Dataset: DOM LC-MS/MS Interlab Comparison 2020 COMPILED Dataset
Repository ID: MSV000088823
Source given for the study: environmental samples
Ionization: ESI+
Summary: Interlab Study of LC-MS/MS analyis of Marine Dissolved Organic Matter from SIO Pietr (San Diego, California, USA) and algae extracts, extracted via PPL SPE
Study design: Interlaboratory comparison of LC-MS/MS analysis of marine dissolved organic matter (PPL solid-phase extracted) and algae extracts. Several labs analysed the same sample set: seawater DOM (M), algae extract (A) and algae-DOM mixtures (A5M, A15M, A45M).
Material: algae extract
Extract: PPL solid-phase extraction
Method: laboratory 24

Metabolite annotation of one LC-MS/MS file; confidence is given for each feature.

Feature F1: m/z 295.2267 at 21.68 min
- large: 277.216 [C18H29O2+ (loss of H2O)], 151.112 [C10H15O+]
- small: 99.080 [C6H11O+], 161.133 [C12H17+], 135.117 [C10H15+], 295.227 [C18H31O3+ (precursor)], 81.070 [C6H9+], 93.070 [C7H9+], 147.117 [C11H15+], 179.143 [C12H19O+]
Ion C18H31O3+, likely [M+H]+ of C18H30O3; structure open.

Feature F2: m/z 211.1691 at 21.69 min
- large: 95.086 [C7H11+], 109.101 [C8H13+], 211.169 [C13H23O2+ (precursor)], 165.164 [C12H21+ (loss of CH2O2)], 81.070 [C6H9+], 193.159 [C13H21O+ (loss of H2O)], 123.117 [C9H15+ (loss of C4H8O2)], 105.034
- small: 67.054 [C5H7+], 83.086 [C6H11+]
The ion is C13H23O2+.

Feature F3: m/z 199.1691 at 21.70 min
- large: 111.117 [C8H15+ (loss of C4H8O2)], 69.070 [C5H9+], 83.085 [C6H11+]
- small: 181.122, 163.148 [C12H19+ (loss of 2 H2O)], 121.101, 199.169 [C12H23O2+ (precursor)], 123.080, 97.101 [C7H13+], 107.086 [C8H11+ (loss of C4H12O2)]
The ion is C12H23O2+.

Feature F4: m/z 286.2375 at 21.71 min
- large: 269.211 [C16H29O3+ (loss of NH3)], 251.201 [C16H27O2+ (loss of H2O + NH3)], 155.143 [C10H19O+], 223.206 [C15H27O+ (loss of CH5NO2)]
- small: 205.195 [C15H25+ (loss of CH7NO3)], 95.085 [C7H11+], 135.117 [C10H15+], 71.086 [C5H11+], 81.070 [C6H9+], 79.054 [C6H7+]
The ion is C16H32NO3+.

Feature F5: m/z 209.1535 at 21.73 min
- large: 81.070 [C6H9+], 135.117 [C10H15+ (loss of C3H6O2)], 209.154 [C13H21O2+ (precursor)], 149.133 [C11H17+ (loss of C2H4O2)], 177.127 [C12H17O+ (loss of CH4O)], 95.086 [C7H11+], 93.070 [C7H9+], 159.117 [C12H15+ (loss of CH6O2)], 133.101 [C10H13+ (loss of C3H8O2)]
- small: 107.085 [C8H11+]
The ion is C13H21O2+.

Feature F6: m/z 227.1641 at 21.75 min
- large: 149.133 [C11H17+ (loss of C2H6O3)], 209.154 [C13H21O2+ (loss of H2O)], 135.117 [C10H15+ (loss of C3H8O3)], 83.086 [C6H11+], 69.070 [C5H9+], 107.086 [C8H11+], 109.101 [C8H13+], 93.070 [C7H9+], 79.054 [C6H7+], 121.101
The ion is C13H23O3+.

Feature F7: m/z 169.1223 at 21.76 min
- large: 107.086 [C8H11+ (loss of C2H6O2)], 151.112 [C10H15O+ (loss of H2O)], 123.117 [C9H15+ (loss of CH2O2)], 109.101 [C8H13+ (loss of C2H4O2)], 109.065 [C7H9O+ (loss of C3H8O)], 81.070 [C6H9+ (loss of C4H8O2)], 169.122 [C10H17O2+ (precursor)], 133.101 [C10H13+ (loss of 2 H2O)], 95.086 [C7H11+ (loss of C3H6O2)]
- small: 93.070 [C7H9+ (loss of C3H8O2)]
Ion C10H17O2+, likely [M+H]+ of C10H16O2; structure open.

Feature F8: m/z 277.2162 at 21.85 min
- large: 277.216 [C18H29O2+ (precursor)]
- small: 93.070 [C7H9+], 151.112 [C10H15O+], 107.086 [C8H11+], 161.133 [C12H17+], 135.117 [C10H15+], 149.133 [C11H17+], 81.070 [C6H9+], 79.054 [C6H7+], 121.101
The ion is C18H29O2+.

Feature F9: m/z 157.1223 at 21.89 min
- large: 69.070 [C5H9+ (loss of C4H8O2)], 139.112 [C9H15O+ (loss of H2O)], 97.101 [C7H13+ (loss of C2H4O2)], 139.075, 121.101, 97.065 [C6H9O+ (loss of C3H8O)], 93.070 [C7H9+ (loss of C2H8O2)], 111.081 [C7H11O+ (loss of C2H6O)], 81.070 [C6H9+ (loss of C3H8O2)], 111.117 [C8H15+ (loss of CH2O2)]
Ion C9H17O2+, likely [M+H]+ of C9H16O2; structure open. Class: Lactones.
Candidates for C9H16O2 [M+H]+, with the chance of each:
0.04 Hept-trans-2-en-1-yl acetate, CCCCC=CCOC(C)=O
0.04 hex-2-en-1-yl propanoate, CCCC=CCOC(=O)CC
0.04 Delta-nonalactone, CCCCC1CCCC(=O)O1
0.03 Allyl hexanoate, C=CCOC(=O)CCCCC
0.85 none of these

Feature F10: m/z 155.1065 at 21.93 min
- large: 109.101 [C8H13+ (loss of CH2O2)], 95.086 [C7H11+ (loss of C2H4O2)], 67.054 [C5H7+ (loss of C4H8O2)], 137.096 [C9H13O+ (loss of H2O)], 81.070 [C6H9+ (loss of C3H6O2)], 155.107 [C9H15O2+ (precursor)]
- small: 119.086 [C9H11+ (loss of 2 H2O)], 93.070 [C7H9+ (loss of C2H6O2)], 137.133, 95.049 [C6H7O+ (loss of C3H8O)]
The ion is C9H15O2+.

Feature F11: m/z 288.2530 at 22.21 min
- large: 235.206 [C16H27O+ (loss of 2 H2O + NH3)], 253.216 [C16H29O2+ (loss of H2O + NH3)], 217.195 [C16H25+ (loss of H9NO3)], 207.211 [C15H27+ (loss of CH7NO3)], 95.086 [C7H11+]
- small: 271.226 [C16H31O3+ (loss of NH3)], 81.070 [C6H9+], 109.101 [C8H13+], 111.117 [C8H15+], 123.117 [C9H15+]
The ion is C16H34NO3+.

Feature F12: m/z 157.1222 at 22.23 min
- large: 69.070 [C5H9+ (loss of C4H8O2)], 139.112 [C9H15O+ (loss of H2O)], 97.101 [C7H13+ (loss of C2H4O2)], 139.075, 121.101, 111.080 [C7H11O+ (loss of C2H6O)], 97.065 [C6H9O+ (loss of C3H8O)], 93.070 [C7H9+ (loss of C2H8O2)], 111.117 [C8H15+ (loss of CH2O2)], 83.085 [C6H11+ (loss of C3H6O2)]
Ion C9H17O2+, likely [M+H]+ of C9H16O2; structure open. Class: Lactones.
Candidates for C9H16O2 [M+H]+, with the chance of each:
0.03 Hept-trans-2-en-1-yl acetate, CCCCC=CCOC(C)=O
0.03 hex-2-en-1-yl propanoate, CCCC=CCOC(=O)CC
0.03 Delta-nonalactone, CCCCC1CCCC(=O)O1
0.03 Allyl hexanoate, C=CCOC(=O)CCCCC
0.88 none of these

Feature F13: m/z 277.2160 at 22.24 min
- large: 277.216 [C18H29O2+ (precursor)]
- small: 93.070 [C7H9+], 135.117 [C10H15+], 121.101, 95.086 [C7H11+], 235.170 [C15H23O2+ (loss of C3H6)], 216.754, 133.101 [C10H13+], 119.086 [C9H11+], 109.101 [C8H13+]
The ion is C18H29O2+.

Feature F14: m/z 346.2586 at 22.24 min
- large: 99.080 [C6H11O+], 199.133 [C11H19O3+], 71.086 [C5H11+], 297.206 [C17H29O4+ (loss of CH7NO)]
- small: 216.955, 181.122 [C11H17O2+], 278.219, 329.232 [C18H33O5+ (loss of NH3)], 314.197, 213.148 [C12H21O3+]
The ion is C18H36NO5+.

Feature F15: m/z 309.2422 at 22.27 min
- large: 277.216 [C18H29O2+ (loss of CH4O)], 309.242 [C19H33O3+ (precursor)]
- small: 113.096 [C7H13O+], 165.127 [C11H17O+], 151.112 [C10H15O+], 85.101 [C6H13+], 121.101, 259.206 [C18H27O+ (loss of CH6O2)], 133.101 [C10H13+], 95.086 [C7H11+]
The ion is C19H33O3+. Class: Fatty Acyls.

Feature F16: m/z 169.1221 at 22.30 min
- large: 169.122 [C10H17O2+ (precursor)], 107.086 [C8H11+ (loss of C2H6O2)], 123.117 [C9H15+ (loss of CH2O2)], 151.112 [C10H15O+ (loss of H2O)], 109.101 [C8H13+ (loss of C2H4O2)], 81.070 [C6H9+ (loss of C4H8O2)], 109.065 [C7H9O+ (loss of C3H8O)]
- small: 93.070 [C7H9+ (loss of C3H8O2)], 95.086 [C7H11+ (loss of C3H6O2)], 133.101 [C10H13+ (loss of 2 H2O)]
Ion C10H17O2+, likely [M+H]+ of C10H16O2; structure open.

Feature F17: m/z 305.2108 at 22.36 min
- large: 273.185 [C18H25O2+ (loss of CH4O)], 305.210 [C19H29O3+ (precursor)]
- small: 161.096 [C11H13O+], 245.190 [C17H25O+ (loss of C2H4O2)], 255.175 [C18H23O+ (loss of CH6O2)], 147.081 [C10H11O+], 119.085 [C9H11+], 133.101 [C10H13+], 135.081 [C9H11O+], 145.101 [C11H13+]
The ion is C19H29O3+.
Candidates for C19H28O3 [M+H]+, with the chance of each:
0.13 CCC=CC=C1C(=O)C=CC1CCCCCCCC(=O)OC
0.87 none of these

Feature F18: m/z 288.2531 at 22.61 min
- large: 225.221 [C15H29O+ (loss of CH5NO2)], 253.216 [C16H29O2+ (loss of H2O + NH3)]
- small: 217.196 [C16H25+ (loss of H9NO3)], 235.207 [C16H27O+ (loss of 2 H2O + NH3)], 111.117 [C8H15+], 83.085 [C6H11+], 123.117 [C9H15+], 109.101 [C8H13+], 155.018, 97.101 [C7H13+]
Ion C16H34NO3+, likely [M+NH4]+ of C16H30O3; structure open.

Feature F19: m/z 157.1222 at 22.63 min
- large: 69.070 [C5H9+ (loss of C4H8O2)], 97.101 [C7H13+ (loss of C2H4O2)], 139.112 [C9H15O+ (loss of H2O)], 121.101, 139.075, 111.081 [C7H11O+ (loss of C2H6O)], 83.086 [C6H11+ (loss of C3H6O2)], 93.070 [C7H9+ (loss of C2H8O2)], 95.086 [C7H11+ (loss of C2H6O2)], 97.065 [C6H9O+ (loss of C3H8O)]
Ion C9H17O2+, likely [M+H]+ of C9H16O2; structure open. Class: Lactones.
Candidates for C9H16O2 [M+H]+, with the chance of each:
0.03 Hept-trans-2-en-1-yl acetate, CCCCC=CCOC(C)=O
0.03 hex-2-en-1-yl propanoate, CCCC=CCOC(=O)CC
0.03 Delta-nonalactone, CCCCC1CCCC(=O)O1
0.03 Allyl hexanoate, C=CCOC(=O)CCCCC
0.88 none of these

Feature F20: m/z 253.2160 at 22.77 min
- large: 217.195 [C16H25+ (loss of 2 H2O)], 235.206 [C16H27O+ (loss of H2O)], 95.086 [C7H11+], 69.070 [C5H9+], 97.101 [C7H13+], 81.070 [C6H9+], 83.086 [C6H11+], 109.101 [C8H13+], 133.101 [C10H13+], 147.117
The ion is C16H29O2+. Class: Fatty Acyls.

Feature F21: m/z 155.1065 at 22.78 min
- large: 109.101 [C8H13+ (loss of CH2O2)], 95.086 [C7H11+ (loss of C2H4O2)], 67.054 [C5H7+ (loss of C4H8O2)], 137.096 [C9H13O+ (loss of H2O)], 81.070 [C6H9+ (loss of C3H6O2)], 155.107 [C9H15O2+ (precursor)]
- small: 119.086 [C9H11+ (loss of 2 H2O)], 93.070 [C7H9+ (loss of C2H6O2)], 137.132, 95.049 [C6H7O+ (loss of C3H8O)]
The ion is C9H15O2+.

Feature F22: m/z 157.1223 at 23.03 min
- large: 69.070 [C5H9+ (loss of C4H8O2)], 139.112 [C9H15O+ (loss of H2O)], 97.101 [C7H13+ (loss of C2H4O2)], 139.076, 97.065 [C6H9O+ (loss of C3H8O)], 93.070 [C7H9+ (loss of C2H8O2)], 121.101, 111.080 [C7H11O+ (loss of C2H6O)], 157.122 [C9H17O2+ (precursor)], 111.117 [C8H15+ (loss of CH2O2)]
Ion C9H17O2+, likely [M+H]+ of C9H16O2; structure open. Class: Lactones.
Candidates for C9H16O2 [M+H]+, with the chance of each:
0.03 Hept-trans-2-en-1-yl acetate, CCCCC=CCOC(C)=O
0.03 hex-2-en-1-yl propanoate, CCCC=CCOC(=O)CC
0.03 Delta-nonalactone, CCCCC1CCCC(=O)O1
0.03 Allyl hexanoate, C=CCOC(=O)CCCCC
0.88 none of these

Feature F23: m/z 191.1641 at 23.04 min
- large: 59.049 [C3H7O+]
- small: 57.070 [C4H9+], 89.060 [C4H9O2+], 85.101 [C6H13+], 135.081, 107.071 [C4H11O3+ (loss of C6H12)], 173.096, 135.117, 191.163 [C10H23O3+ (precursor)], 99.131
Ion C10H23O3+, likely [M+H]+ of C10H22O3; structure open. Class: Organooxygen compounds.

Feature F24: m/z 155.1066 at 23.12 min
- large: 155.107 [C9H15O2+ (precursor)], 109.101 [C8H13+ (loss of CH2O2)], 95.086 [C7H11+ (loss of C2H4O2)]
- small: 71.013 [C3H3O2+ (loss of C6H12)], 67.054 [C5H7+ (loss of C4H8O2)], 137.097 [C9H13O+ (loss of H2O)], 113.060 [C6H9O2+ (loss of C3H6)], 81.070 [C6H9+ (loss of C3H6O2)], 99.044 [C5H7O2+ (loss of C4H8)], 93.070 [C7H9+ (loss of C2H6O2)]
The ion is C9H15O2+.

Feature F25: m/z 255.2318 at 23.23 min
- large: 219.211 [C16H27+ (loss of 2 H2O)], 83.086 [C6H11+], 135.117 [C10H15+], 97.101 [C7H13+], 237.221 [C16H29O+ (loss of H2O)], 149.133, 121.101, 57.070 [C4H9+], 69.070 [C5H9+], 95.086 [C7H11+]
The ion is C16H31O2+. Class: Fatty Acyls.

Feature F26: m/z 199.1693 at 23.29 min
- large: 111.117 [C8H15+ (loss of C4H8O2)], 69.070 [C5H9+]
- small: 55.055 [C4H7+], 83.086 [C6H11+], 199.169 [C12H23O2+ (precursor)], 71.049
The ion is C12H23O2+.

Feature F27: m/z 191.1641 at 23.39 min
- large: 59.049 [C3H7O+], 57.070 [C4H9+]
- small: 107.086 [C8H11+ (loss of C2H12O3)], 135.117, 191.163 [C10H23O3+ (precursor)], 121.101, 85.101 [C6H13+], 89.060 [C4H9O2+], 73.029 [C3H5O2+], 66.032
Ion C10H23O3+, likely [M+H]+ of C10H22O3; structure open. Class: Organooxygen compounds.

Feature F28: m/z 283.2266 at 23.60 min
- large: 251.201 [C16H27O2+ (loss of CH4O)], 95.086 [C7H11+], 215.179 [C16H23+ (loss of CH8O3)], 109.101 [C8H13+], 147.117 [C11H15+], 135.117 [C10H15+], 233.190 [C16H25O+ (loss of CH6O2)], 81.070 [C6H9+], 121.101, 67.054 [C5H7+]
The ion is C17H31O3+. Class: Fatty Acyls.

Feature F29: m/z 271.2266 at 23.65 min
- large: 271.226 [C16H31O3+ (precursor)], 95.086 [C7H11+], 109.101 [C8H13+], 81.070 [C6H9+], 83.085 [C6H11+], 69.070 [C5H9+], 207.211 [C15H27+ (loss of CH2O2 + H2O)], 135.117 [C10H15+], 97.101 [C7H13+], 123.117 [C9H15+]
The ion is C16H31O3+.

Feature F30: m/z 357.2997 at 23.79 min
- large: 265.253 [C18H33O+ (loss of C3H8O3)], 339.289 [C21H39O3+ (loss of H2O)], 247.242 [C18H31+], 135.117 [C10H15+], 121.101, 109.101 [C8H13+], 95.086 [C7H11+], 83.086 [C6H11+]
- small: 69.070 [C5H9+], 81.070 [C6H9+]
C21H40O4, seen as [M+H]+: MG 18:1. Double-bond position and branching are not determined. Compound class: monoacylglycerol.

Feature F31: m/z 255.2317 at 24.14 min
- large: 71.086 [C5H11+], 57.070 [C4H9+], 69.070 [C5H9+], 85.101 [C6H13+], 163.148, 83.086 [C6H11+], 149.133, 139.112 [C9H15O+], 97.101 [C7H13+], 135.117 [C10H15+]
The ion is C16H31O2+.

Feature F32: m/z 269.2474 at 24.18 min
- large: 219.211 [C16H27+ (loss of CH6O2)], 237.221 [C16H29O+ (loss of CH4O)], 135.117 [C10H15+], 149.132, 121.101, 97.101 [C7H13+], 83.085 [C6H11+], 81.070 [C6H9+], 69.070 [C5H9+], 95.086 [C7H11+]
The ion is C17H33O2+. Class: Fatty Acyls.
Candidates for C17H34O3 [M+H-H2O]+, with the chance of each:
0.07 methyl 7-hydroxyhexadecanoate, CCCCCCCCCC(O)CCCCCC(=O)OC
0.07 methyl 10-hydroxyhexadecanoate, CCCCCCC(O)CCCCCCCCC(=O)OC
0.06 methyl 8-hydroxyhexadecanoate, CCCCCCCCC(O)CCCCCCC(=O)OC
0.05 methyl 6-hydroxyhexadecanoate, CCCCCCCCCCC(O)CCCCC(=O)OC
0.03 methyl 9-hydroxyhexadecanoate, CCCCCCCC(O)CCCCCCCC(=O)OC
0.72 none of these

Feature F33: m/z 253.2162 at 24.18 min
- large: 95.086 [C7H11+], 235.206 [C16H27O+ (loss of H2O)], 217.195 [C16H25+ (loss of 2 H2O)], 81.070 [C6H9+], 109.101 [C8H13+], 207.211 [C15H27+ (loss of CH2O2)], 123.117 [C9H15+], 69.070 [C5H9+], 253.216 [C16H29O2+ (precursor)], 67.054 [C5H7+]
The ion is C16H29O2+.

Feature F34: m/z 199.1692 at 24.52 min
- large: 111.117 [C8H15+ (loss of C4H8O2)], 69.070 [C5H9+], 163.148 [C12H19+ (loss of 2 H2O)]
- small: 83.085 [C6H11+], 135.117 [C10H15+ (loss of C2H8O2)], 181.122, 163.112, 121.101, 199.171 [C12H23O2+ (precursor)], 71.075
The ion is C12H23O2+.

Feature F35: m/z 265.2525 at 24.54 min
- large: 265.253 [C18H33O+ (precursor)], 247.242 [C18H31+ (loss of H2O)]
- small: 95.086 [C7H11+], 109.101 [C8H13+], 97.101 [C7H13+], 83.086 [C6H11+], 135.117 [C10H15+], 69.070 [C5H9+], 81.070 [C6H9+], 121.101
The ion is C18H33O+. Class: Fatty Acyls.

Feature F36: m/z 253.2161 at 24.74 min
- large: 225.221 [C15H29O+ (loss of CO)]
- small: 95.086 [C7H11+], 109.101 [C8H13+], 81.070 [C6H9+], 71.049 [C4H7O+], 98.984, 67.054 [C5H7+], 123.117 [C9H15+], 57.070 [C4H9+], 69.070 [C5H9+]
The ion is C16H29O2+.
Candidates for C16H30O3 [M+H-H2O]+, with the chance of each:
0.18 5-Oxohexadecanoic acid, CCCCCCCCCCCC(=O)CCCC(=O)O
0.82 none of these

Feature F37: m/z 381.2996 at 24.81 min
- large: 381.300 [C23H41O4+ (precursor)]
- small: 95.086 [C7H11+], 69.070 [C5H9+], 83.086 [C6H11+], 265.253 [C18H33O+], 97.101 [C7H13+], 81.070 [C6H9+], 109.101 [C8H13+], 121.101, 135.117 [C10H15+]
The ion is C23H41O4+. Class: Glycerolipids.

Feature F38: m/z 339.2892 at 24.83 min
- large: 339.289 [C21H39O3+ (precursor)]
- small: 69.070 [C5H9+], 83.086 [C6H11+], 95.086 [C7H11+], 97.101 [C7H13+], 81.070 [C6H9+], 109.101 [C8H13+], 135.117 [C10H15+], 121.101, 55.055 [C4H7+]
The ion is C21H39O3+. Class: Glycerolipids.
